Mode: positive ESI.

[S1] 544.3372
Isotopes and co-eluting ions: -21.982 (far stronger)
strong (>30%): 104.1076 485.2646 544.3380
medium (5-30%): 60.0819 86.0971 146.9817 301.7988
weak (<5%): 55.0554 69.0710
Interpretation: [M+Na]+ of LPC 18:1, C26H52NO7P; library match, given at the level the spectrum supports. Belongs to lysophosphatidylcholine. Elutes at 1.6 min. CE 40.
Annotated peaks: 86.0971: C5H12N+ | 104.1076: C5H14NO+ | 544.3380: C26H52NNaO7P+ (precursor)

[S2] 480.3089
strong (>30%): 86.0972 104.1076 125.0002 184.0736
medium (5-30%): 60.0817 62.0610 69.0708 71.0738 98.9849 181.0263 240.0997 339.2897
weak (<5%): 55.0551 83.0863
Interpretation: The ion is C23H47NO7P+. Likely class: Glycerophospholipids. Elutes at 1.7 min. CE 40.
Annotated peaks: 55.0551: C4H7+ | 60.0817: C3H10N+ | 62.0610: C2H8NO+ | 69.0708: C5H9+ | 83.0863: C6H11+ | 86.0972: C5H12N+ | 98.9849: H4O4P+ | 104.1076: C5H14NO+ | 125.0002: C2H6O4P+ | 181.0263: C5H10O5P+ | 184.0736: C5H15NO4P+

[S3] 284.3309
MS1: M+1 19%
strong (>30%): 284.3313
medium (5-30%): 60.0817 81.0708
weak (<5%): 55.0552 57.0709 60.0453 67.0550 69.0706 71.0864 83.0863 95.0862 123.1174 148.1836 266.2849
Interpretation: The ion is C19H42N+. Elutes at 1.7 min. CE 40.
Annotated peaks: 55.0552: C4H7+ | 57.0709: C4H9+ | 69.0706: C5H9+ | 71.0864: C5H11+ | 83.0863: C6H11+ | 284.3313: C19H42N+ (precursor)

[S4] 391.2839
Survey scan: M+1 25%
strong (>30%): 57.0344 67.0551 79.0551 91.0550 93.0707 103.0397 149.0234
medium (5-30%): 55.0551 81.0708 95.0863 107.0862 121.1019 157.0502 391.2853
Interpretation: The ion is C24H39O4+. Elutes at 1.7 min. CE 40.
Annotated peaks: 55.0551: C4H7+ | 57.0344: C3H5O+ | 67.0551: C5H7+ | 79.0551: C6H7+ | 81.0708: C6H9+ | 91.0550: C7H7+ | 93.0707: C7H9+ | 95.0863: C7H11+ | 103.0397: C4H7O3+ | 107.0862: C8H11+ | 121.1019: C9H13+ | 149.0234: C8H5O3+ | 157.0502: C7H9O4+ | 391.2853: C24H39O4+ (precursor)

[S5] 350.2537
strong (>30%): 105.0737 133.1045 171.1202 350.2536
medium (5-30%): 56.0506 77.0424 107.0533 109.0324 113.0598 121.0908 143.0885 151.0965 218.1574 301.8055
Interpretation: No annotation. Elutes at 1.8 min. CE 40.

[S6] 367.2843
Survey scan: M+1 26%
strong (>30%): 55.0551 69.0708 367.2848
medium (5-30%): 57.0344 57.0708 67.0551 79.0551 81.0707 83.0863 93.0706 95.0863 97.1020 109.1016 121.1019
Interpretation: The ion is C22H39O4+. Elutes at 1.8 min. CE 40.
Annotated peaks: 55.0551: C4H7+ | 57.0344: C3H5O+ | 57.0708: C4H9+ | 67.0551: C5H7+ | 69.0708: C5H9+ | 79.0551: C6H7+ | 81.0707: C6H9+ | 83.0863: C6H11+ | 93.0706: C7H9+ | 95.0863: C7H11+ | 97.1020: C7H13+ | 109.1016: C8H13+ | 121.1019: C9H13+ | 367.2848: C22H39O4+ (precursor)

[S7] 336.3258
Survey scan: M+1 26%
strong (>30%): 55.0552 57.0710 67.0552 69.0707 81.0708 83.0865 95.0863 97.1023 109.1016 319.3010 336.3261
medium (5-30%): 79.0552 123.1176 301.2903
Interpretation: Not annotated. Elutes at 1.8 min. CE 40.

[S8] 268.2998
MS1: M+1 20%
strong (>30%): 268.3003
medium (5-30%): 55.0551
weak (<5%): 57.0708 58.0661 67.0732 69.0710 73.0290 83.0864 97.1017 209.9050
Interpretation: The ion is C18H38N+. Likely class: Organonitrogen compounds. Elutes at 1.8 min. CE 40.
Possible structures for C18H37N [M+H]+ (probability): N,N-dimethylhexadec-4-en-1-amine, CCCCCCCCCCCC=CCCCN(C)C, p=0.13 | none of these, p=0.87
Annotated peaks: 55.0551: C4H7+ | 57.0708: C4H9+ | 58.0661: C3H8N+ | 69.0710: C5H9+ (loss of C13H29N) | 83.0864: C6H11+ (loss of C12H27N) | 97.1017: C7H13+ (loss of C11H25N) | 268.3003: C18H38N+ (precursor)

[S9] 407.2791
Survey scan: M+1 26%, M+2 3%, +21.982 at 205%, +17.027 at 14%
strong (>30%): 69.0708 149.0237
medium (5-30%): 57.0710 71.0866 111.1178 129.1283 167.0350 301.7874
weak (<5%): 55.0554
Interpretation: Likely formula C24H38O5 ([M+H]+, ion C24H39O5+). Likely class: Benzene and substituted derivatives. Elutes at 1.9 min. CE 40.
Annotated peaks: 55.0554: C4H7+ | 57.0710: C4H9+ | 69.0708: C5H9+ | 71.0866: C5H11+ | 111.1178: C8H15+ | 129.1283: C8H17O+ | 149.0237: C8H5O3+ | 167.0350: C8H7O4+

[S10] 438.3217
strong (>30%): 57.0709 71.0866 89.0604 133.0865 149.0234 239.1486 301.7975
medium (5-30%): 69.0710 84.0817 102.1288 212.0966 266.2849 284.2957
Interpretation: The ion is C25H44NO5+. Elutes at 1.9 min. CE 40.
Annotated peaks: 57.0709: C4H9+ | 69.0710: C5H9+ | 71.0866: C5H11+ | 149.0234: C8H5O3+ | 266.2849: C18H36N+ (loss of C7H8O5) | 284.2957: C18H38NO+ (loss of C7H6O4)

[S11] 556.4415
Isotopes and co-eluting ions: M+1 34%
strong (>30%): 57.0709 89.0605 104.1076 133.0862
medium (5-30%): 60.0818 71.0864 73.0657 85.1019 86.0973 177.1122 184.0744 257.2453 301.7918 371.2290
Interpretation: The ion is C28H62NO9+. Likely class: Organooxygen compounds. Elutes at 1.9 min. CE 40.
Annotated peaks: 57.0709: C4H9+ | 71.0864: C5H11+ | 73.0657: C4H9O+ | 85.1019: C6H13+ | 89.0605: C4H9O2+ | 133.0862: C6H13O3+ | 184.0744: C9H12O4+• | 371.2290: C16H35O9+ (loss of C12H27N)

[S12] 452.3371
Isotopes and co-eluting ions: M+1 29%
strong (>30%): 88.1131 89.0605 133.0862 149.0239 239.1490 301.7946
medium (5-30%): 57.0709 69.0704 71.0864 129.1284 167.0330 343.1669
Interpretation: The ion is C26H46NO5+. Elutes at 2.0 min. CE 40.
Annotated peaks: 57.0709: C4H9+ | 69.0704: C5H9+ | 71.0864: C5H11+ | 129.1284: C8H17O+ | 149.0239: C8H5O3+

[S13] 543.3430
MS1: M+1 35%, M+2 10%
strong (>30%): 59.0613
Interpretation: The ion is C31H47N2O6+. This ion alone may not settle the call. Elutes at 2.0 min. CE 40.
Annotated peaks: 59.0613: C2H7N2+

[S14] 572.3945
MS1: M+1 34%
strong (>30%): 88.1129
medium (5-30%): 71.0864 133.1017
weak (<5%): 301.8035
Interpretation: Level 4: C34H54NO6+. Elutes at 2.0 min. CE 40.
Annotated peaks: 71.0864: C5H11+ | 133.1017: C10H13+

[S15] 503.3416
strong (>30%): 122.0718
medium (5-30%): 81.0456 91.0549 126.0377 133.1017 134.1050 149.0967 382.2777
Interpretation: Likely formula C28H47N4O2S ([M]+, ion C28H47N4O2S+). Likely class: Diazines. Elutes at 2.0 min. CE 40.
Possible structures for C28H47N4O2S [M]+ (probability): CCCCCCCCCCCCCCCC(=O)OCCc1sc[n+](Cc2cnc(C)nc2N)c1C (in silico), p=0.12 | CCCCCCCCCCCCCCCC(=O)Nc1nc(C)ncc1C[n+]1csc(CCO)c1C (in silico), p=0.05 | none of these, p=0.83
Annotated peaks: 81.0456: C4H5N2+ | 91.0549: C7H7+ | 122.0718: C6H8N3+ | 126.0377: C6H8NS+ | 133.1017: C10H13+ | 149.0967: C10H13O+ | 382.2777: C25H36NO2+ (loss of C3H11N3S)

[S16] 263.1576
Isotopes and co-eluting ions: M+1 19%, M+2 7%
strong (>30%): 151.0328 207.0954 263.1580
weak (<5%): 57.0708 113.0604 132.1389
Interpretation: Likely formula C15H22N2S ([M+H]+, ion C15H23N2S+). Elutes at 2.0 min. CE 40.
Possible structures for C15H22N2S [M+H]+ (probability): N,N-dibutyl-1,3-benzothiazol-2-amine, CCCCN(CCCC)c1nc2ccccc2s1, p=0.20 | N,N-bis(2-methylpropyl)-1,3-benzothiazol-2-amine, CC(C)CN(CC(C)C)c1nc2ccccc2s1, p=0.05 | none of these, p=0.75
Annotated peaks: 57.0708: C4H9+ | 151.0328: C7H7N2S+ (loss of C8H16) | 207.0954: C11H15N2S+ (loss of C4H8) | 263.1580: C15H23N2S+ (precursor)

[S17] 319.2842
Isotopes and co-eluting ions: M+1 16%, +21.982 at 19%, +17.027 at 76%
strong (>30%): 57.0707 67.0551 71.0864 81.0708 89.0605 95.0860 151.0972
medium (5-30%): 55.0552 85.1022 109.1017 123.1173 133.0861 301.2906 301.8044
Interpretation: Formula C18H38O4, ion [M+H]+. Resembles Triethylene Glycol Monododecyl Ether (CCCCCCCCCCCCOCCOCCOCCO) but not peak for peak; possibly an isomer. Branching and double-bond position are not determined by this spectrum. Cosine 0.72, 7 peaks. Elutes at 2.0 min. CE 40.
Annotated peaks: 57.0707: C4H9+ | 71.0864: C5H11+ | 85.1022: C6H13+ | 151.0972: C6H15O4+ (loss of C12H24)

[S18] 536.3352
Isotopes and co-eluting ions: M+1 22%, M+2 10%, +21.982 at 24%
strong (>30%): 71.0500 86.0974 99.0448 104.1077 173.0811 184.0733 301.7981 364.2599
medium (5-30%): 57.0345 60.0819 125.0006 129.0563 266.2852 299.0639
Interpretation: The ion is C26H51NO8P+. Likely class: Glycerophospholipids. Elutes at 2.0 min. CE 40.
Annotated peaks: 57.0345: C3H5O+ | 60.0819: C3H10N+ | 71.0500: C4H7O+ | 86.0974: C5H12N+ | 99.0448: C5H7O2+ | 104.1077: C5H14NO+ | 125.0006: C2H6O4P+ | 129.0563: C6H9O3+ | 173.0811: C8H13O4+ | 184.0733: C9H12O4+• | 266.2852: C18H36N+

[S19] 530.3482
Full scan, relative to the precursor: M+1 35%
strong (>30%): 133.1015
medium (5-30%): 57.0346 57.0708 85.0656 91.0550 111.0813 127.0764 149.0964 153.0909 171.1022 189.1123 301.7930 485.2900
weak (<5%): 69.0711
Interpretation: Likely formula C31H44O6 ([M+NH4]+, ion C31H48NO6+). Likely class: Benzene and substituted derivatives. Elutes at 2.0 min. CE 40.
Annotated peaks: 57.0346: C3H5O+ | 57.0708: C4H9+ | 69.0711: C5H9+ | 85.0656: C5H9O+ | 91.0550: C7H7+ | 111.0813: C7H11O+ | 127.0764: C7H11O2+ | 133.1015: C10H13+ | 149.0964: C10H13O+ | 171.1022: C9H15O3+

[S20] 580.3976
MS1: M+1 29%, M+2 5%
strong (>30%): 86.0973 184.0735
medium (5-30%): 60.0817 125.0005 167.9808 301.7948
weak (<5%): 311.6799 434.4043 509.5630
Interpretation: The ion is C29H59NO8P+. Likely class: Glycerophospholipids. Elutes at 2.1 min. CE 40.
Annotated peaks: 60.0817: C3H10N+ | 86.0973: C5H12N+ | 125.0005: C2H6O4P+ | 184.0735: C5H15NO4P+

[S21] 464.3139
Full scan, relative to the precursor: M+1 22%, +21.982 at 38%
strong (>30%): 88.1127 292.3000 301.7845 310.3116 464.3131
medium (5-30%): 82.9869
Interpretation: No confident match or formula. Elutes at 2.1 min. CE 40.

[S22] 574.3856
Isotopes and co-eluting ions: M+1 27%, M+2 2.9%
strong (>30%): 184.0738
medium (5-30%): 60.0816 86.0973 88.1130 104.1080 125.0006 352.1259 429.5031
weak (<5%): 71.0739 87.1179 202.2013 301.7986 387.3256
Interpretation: Fragments are those of a lysophosphatidylcholine. Mass fits LPC 22:3, C30H56NO7P, as [M+H]+. The chain is known only by its carbons and double bonds. Elutes at 2.1 min. CE 40.
Annotated peaks: 60.0816: C3H10N+ | 86.0973: C5H12N+ | 87.1179: C6H15+ | 88.1130: C5H14N+ | 104.1080: C5H14NO+ | 125.0006: C2H6O4P+ | 184.0738: C5H15NO4P+

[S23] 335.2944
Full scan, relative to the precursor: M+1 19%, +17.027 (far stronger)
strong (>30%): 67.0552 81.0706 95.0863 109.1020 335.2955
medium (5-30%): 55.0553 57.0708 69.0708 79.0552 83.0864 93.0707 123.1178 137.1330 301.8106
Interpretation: The ion is C22H39O2+. Likely class: Fatty Acyls. Elutes at 2.1 min. CE 40.
Annotated peaks: 55.0553: C4H7+ | 57.0708: C4H9+ | 67.0552: C5H7+ | 69.0708: C5H9+ | 79.0552: C6H7+ | 81.0706: C6H9+ | 83.0864: C6H11+ | 93.0707: C7H9+ | 95.0863: C7H11+ | 109.1020: C8H13+ | 123.1178: C9H15+ | 137.1330: C10H17+ (loss of C12H22O2) | 335.2955: C22H39O2+ (precursor)

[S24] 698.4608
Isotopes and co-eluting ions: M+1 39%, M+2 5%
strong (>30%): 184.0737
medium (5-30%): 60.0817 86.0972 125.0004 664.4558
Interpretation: No confident match or formula. Elutes at 2.2 min. CE 40.

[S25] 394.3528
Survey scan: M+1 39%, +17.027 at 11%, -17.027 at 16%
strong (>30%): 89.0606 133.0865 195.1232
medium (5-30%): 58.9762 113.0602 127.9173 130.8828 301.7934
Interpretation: Likely formula C21H44O5 ([M+NH4]+, ion C21H48NO5+). Likely class: Organooxygen compounds. Elutes at 2.3 min. CE 40.
Possible structures for C21H44O5 [M+NH4]+ (probability): 2-[2-[2-(2-tridecoxyethoxy)ethoxy]ethoxy]ethanol, CCCCCCCCCCCCCOCCOCCOCCOCCO, p=0.13 | 2-[2-[2-(2-tridecan-7-yloxyethoxy)ethoxy]ethoxy]ethanol, CCCCCCC(CCCCCC)OCCOCCOCCOCCO, p=0.06 | CCCCCCCCCCCC(C)OCCOCCOCCOCCO (in silico), p=0.04 | none of these, p=0.77
Annotated peaks: 113.0602: C6H9O2+ | 195.1232: C8H19O5+ (loss of C13H29N)

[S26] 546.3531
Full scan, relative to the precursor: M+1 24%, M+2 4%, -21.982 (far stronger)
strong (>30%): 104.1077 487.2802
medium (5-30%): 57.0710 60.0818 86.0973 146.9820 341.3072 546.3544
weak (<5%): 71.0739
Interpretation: The ion is C26H54NNaO7P+. Likely class: Glycerophospholipids. Elutes at 2.3 min. CE 40.
Annotated peaks: 57.0710: C4H9+ | 60.0818: C3H10N+ | 86.0973: C5H12N+ | 104.1077: C5H14NO+ | 146.9820: C2H5NaO4P+ | 341.3072: C21H41O3+ | 546.3544: C26H54NNaO7P+ (precursor)

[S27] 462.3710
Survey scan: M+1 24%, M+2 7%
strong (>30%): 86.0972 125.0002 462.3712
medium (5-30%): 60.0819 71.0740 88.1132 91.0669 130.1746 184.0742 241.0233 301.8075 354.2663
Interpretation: The ion is C25H53NO4P+. Elutes at 2.3 min. CE 40.
Annotated peaks: 60.0819: C3H10N+ | 86.0972: C5H12N+ | 88.1132: C5H14N+ | 125.0002: C2H6O4P+ | 184.0742: C5H15NO4P+ | 462.3712: C25H53NO4P+ (precursor)

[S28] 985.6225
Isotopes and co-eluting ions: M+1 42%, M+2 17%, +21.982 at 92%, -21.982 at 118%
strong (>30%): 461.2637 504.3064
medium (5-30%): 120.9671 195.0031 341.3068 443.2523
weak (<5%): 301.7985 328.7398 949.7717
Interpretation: The ion is C46H96N2NaO14P2+. Likely class: Glycerophospholipids. Elutes at 2.4 min. CE 40.

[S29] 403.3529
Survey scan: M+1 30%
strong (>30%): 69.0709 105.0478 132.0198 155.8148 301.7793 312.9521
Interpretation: Not annotated. Elutes at 2.4 min. CE 40.

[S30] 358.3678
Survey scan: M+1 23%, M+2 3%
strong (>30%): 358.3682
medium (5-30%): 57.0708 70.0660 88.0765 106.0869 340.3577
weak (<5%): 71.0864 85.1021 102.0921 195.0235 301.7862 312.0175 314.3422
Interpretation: The ion is C22H48NO2+. Elutes at 2.4 min. CE 40.
Annotated peaks: 57.0708: C4H9+ | 71.0864: C5H11+ | 85.1021: C6H13+ | 358.3682: C22H48NO2+ (precursor)

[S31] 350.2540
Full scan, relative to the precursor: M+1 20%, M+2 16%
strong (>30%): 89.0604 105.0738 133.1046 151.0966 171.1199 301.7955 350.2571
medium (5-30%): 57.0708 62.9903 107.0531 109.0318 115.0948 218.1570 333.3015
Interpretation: Unknown. Elutes at 2.4 min. CE 40.

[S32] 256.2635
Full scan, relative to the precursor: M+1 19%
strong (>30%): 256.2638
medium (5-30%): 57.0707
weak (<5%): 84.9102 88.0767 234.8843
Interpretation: The ion is C16H34NO+. Possibly formed in the source. Elutes at 2.5 min. CE 40.
Annotated peaks: 57.0707: C4H9+ (loss of C12H25NO) | 88.0767: C4H10NO+ (loss of C12H24) | 256.2638: C16H34NO+ (precursor)

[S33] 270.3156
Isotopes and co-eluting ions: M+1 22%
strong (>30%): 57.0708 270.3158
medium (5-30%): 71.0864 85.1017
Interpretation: The ion is C18H40N+. Likely class: Organonitrogen compounds. Elutes at 2.6 min. CE 40.
Annotated peaks: 57.0708: C4H9+ | 71.0864: C5H11+ (loss of C13H29N) | 85.1017: C6H13+ (loss of C12H27N) | 270.3158: C18H40N+ (precursor)

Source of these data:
Organism or sample type: Homo sapiens; Rickettsia parkeri
Mass spectrometer: Thermo Q Exactive HF hybrid Orbitrap
Run details: time: 4 days; material: A549 cells; strain: A549; treatment: Rickettsia parkeri infection
Title: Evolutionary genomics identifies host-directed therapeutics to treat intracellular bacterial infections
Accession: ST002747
